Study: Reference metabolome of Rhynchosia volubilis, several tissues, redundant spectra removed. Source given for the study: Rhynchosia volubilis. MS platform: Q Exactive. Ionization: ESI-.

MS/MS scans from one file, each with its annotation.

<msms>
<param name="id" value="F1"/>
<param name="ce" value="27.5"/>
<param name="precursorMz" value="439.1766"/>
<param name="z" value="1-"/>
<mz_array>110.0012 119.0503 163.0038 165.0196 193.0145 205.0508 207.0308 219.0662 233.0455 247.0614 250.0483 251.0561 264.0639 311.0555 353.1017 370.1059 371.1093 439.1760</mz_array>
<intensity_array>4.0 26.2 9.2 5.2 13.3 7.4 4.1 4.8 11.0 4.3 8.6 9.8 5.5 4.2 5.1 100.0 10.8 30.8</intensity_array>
<annotation>"" "C8H7O-" "" "C8H5O4-" "C9H5O5-" "C11H9O4-" "C10H7O5-" "C12H11O4-" "C12H9O5-" "C13H11O5- (C12H16O2 lost)" "" "C12H11O6- (C13H16O lost)" "" "" "" "C20H18O7-•" "" "C25H27O7- (precursor)"</annotation>
</msms>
Likely formula C25H28O7 ([M-H]-, ion C25H27O7-).

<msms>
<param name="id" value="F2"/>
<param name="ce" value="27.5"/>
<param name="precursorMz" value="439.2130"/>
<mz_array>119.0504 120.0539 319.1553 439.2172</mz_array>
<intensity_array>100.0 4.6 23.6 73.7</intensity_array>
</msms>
No annotation.

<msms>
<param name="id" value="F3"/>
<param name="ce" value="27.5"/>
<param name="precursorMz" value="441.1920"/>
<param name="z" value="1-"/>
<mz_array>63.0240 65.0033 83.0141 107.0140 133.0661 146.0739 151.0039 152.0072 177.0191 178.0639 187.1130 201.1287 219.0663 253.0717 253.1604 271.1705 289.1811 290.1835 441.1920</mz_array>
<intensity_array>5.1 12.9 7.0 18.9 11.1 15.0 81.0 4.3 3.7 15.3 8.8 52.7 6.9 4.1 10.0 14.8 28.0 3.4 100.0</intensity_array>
<annotation>"C5H3-" "C4HO-" "C4H3O2-" "" "C9H9O-" "C10H10O-•" "" "" "C9H5O4-" "C10H10O3-•" "C13H15O-" "C14H17O-" "C12H11O4-" "C12H13O6- (C13H16O lost)" "C18H21O- (C7H8O6 lost)" "C18H23O2- (C7H6O5 lost)" "C18H25O3- (C7H4O4 lost)" "" "C25H29O7- (precursor)"</annotation>
</msms>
The ion is C25H29O7-. Class: Flavonoids.

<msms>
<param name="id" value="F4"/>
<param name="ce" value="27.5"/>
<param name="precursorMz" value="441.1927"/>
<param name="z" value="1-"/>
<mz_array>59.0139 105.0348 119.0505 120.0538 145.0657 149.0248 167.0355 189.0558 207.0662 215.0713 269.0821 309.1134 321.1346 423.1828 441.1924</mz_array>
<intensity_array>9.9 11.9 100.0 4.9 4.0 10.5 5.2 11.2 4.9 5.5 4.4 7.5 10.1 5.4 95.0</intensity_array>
<annotation>"C2H3O2-" "C7H5O-" "C8H7O-" "" "C10H9O-" "C8H5O3-" "C8H7O4-" "C11H9O3-" "C11H11O4-" "C13H11O3-" "C16H13O4- (C9H16O3 lost)" "C19H17O4- (C6H12O3 lost)" "C17H21O6- (C8H8O lost)" "C25H27O6- (H2O lost)" "C25H29O7- (precursor)"</annotation>
</msms>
Likely formula C25H30O7 ([M-H]-, ion C25H29O7-).

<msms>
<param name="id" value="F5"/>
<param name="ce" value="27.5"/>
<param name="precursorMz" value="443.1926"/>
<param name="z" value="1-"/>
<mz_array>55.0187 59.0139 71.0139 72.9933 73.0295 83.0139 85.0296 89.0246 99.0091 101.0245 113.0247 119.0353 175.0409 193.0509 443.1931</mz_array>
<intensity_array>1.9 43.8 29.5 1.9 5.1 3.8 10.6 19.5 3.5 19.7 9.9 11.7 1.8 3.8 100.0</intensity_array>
<annotation>"C3H3O-" "C2H3O2-" "C3H3O2-" "C2HO3-" "C3H5O2-" "C4H3O2-" "C4H5O2-" "C3H5O3-" "C4H3O3-" "C4H5O3-" "C5H5O3-" "C4H7O4-" "C10H7O3-" "C10H9O4-" "C21H31O10- (precursor)"</annotation>
</msms>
Likely formula C21H32O10 ([M-H]-, ion C21H31O10-). Class: Prenol lipids.
Chance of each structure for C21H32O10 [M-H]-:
dihydrophaseic acid 4-O-glucoside, CC(C=CC1(O)C2(C)COC1(C)CC(OC1OC(CO)C(O)C(O)C1O)C2)=CC(=O)O 16%
something else 84%

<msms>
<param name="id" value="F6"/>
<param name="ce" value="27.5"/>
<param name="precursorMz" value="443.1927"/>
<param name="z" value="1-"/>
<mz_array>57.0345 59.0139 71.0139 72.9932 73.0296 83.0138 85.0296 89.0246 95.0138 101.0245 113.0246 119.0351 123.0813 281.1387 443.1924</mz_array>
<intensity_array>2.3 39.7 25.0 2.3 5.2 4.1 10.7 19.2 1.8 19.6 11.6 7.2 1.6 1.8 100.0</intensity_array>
<annotation>"C3H5O-" "C2H3O2-" "C3H3O2-" "C2HO3-" "C3H5O2-" "C4H3O2-" "C4H5O2-" "C3H5O3-" "C5H3O2-" "C4H5O3-" "C5H5O3-" "C4H7O4-" "C8H11O-" "" "C21H31O10- (precursor)"</annotation>
</msms>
Likely formula C21H32O10 ([M-H]-, ion C21H31O10-). Class: Prenol lipids.
Chance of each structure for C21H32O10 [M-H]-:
dihydrophaseic acid 4-O-glucoside, CC(C=CC1(O)C2(C)COC1(C)CC(OC1OC(CO)C(O)C(O)C1O)C2)=CC(=O)O 16%
something else 84%

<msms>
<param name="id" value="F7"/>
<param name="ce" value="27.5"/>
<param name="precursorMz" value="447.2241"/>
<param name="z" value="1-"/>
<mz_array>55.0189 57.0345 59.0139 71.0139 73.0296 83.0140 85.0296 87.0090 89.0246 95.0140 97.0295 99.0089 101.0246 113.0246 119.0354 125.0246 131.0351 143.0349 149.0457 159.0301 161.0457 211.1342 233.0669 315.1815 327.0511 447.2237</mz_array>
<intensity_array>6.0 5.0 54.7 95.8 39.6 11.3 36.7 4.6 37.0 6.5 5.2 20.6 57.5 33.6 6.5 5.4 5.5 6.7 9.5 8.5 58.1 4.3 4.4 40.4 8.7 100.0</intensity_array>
<annotation>"C3H3O-" "C3H5O-" "C2H3O2-" "C3H3O2-" "C3H5O2-" "C4H3O2-" "C4H5O2-" "C3H3O3-" "C3H5O3-" "C5H3O2-" "C5H5O2-" "C4H3O3-" "C4H5O3-" "C5H5O3-" "C4H7O4-" "C6H5O3-" "C5H7O4-" "C6H7O4-" "C5H9O5-" "C6H7O5-" "C6H9O5-" "C12H19O3-" "C9H13O7-" "C16H27O6- (C5H8O4 lost)" "" "C21H35O10- (precursor)"</annotation>
</msms>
Likely formula C21H36O10 ([M-H]-, ion C21H35O10-). Class: Prenol lipids.

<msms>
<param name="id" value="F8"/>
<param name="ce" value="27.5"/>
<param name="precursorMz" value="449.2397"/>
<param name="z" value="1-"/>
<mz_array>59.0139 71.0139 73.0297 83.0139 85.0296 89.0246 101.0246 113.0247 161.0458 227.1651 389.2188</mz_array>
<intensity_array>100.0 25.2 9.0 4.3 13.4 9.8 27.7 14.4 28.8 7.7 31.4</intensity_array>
<annotation>"C2H3O2-" "C3H3O2-" "C3H5O2-" "C4H3O2-" "C4H5O2-" "C3H5O3-" "C4H5O3-" "C5H5O3-" "C6H9O5-" "C13H23O3-" "C19H33O8- (C2H4O2 lost)"</annotation>
</msms>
The ion is C21H37O10-.
Chance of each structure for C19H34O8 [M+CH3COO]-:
7-Megastigmene-3,6,9-triol 9-glucoside, CC(C=CC1(O)C(C)CC(O)CC1(C)C)OC1OC(CO)C(O)C(O)C1O 9%
Rehmaionoside B, CC(O)C=CC1(O)C(C)(C)CCCC1(C)OC1OC(CO)C(O)C(O)C1O 4%
something else 87%
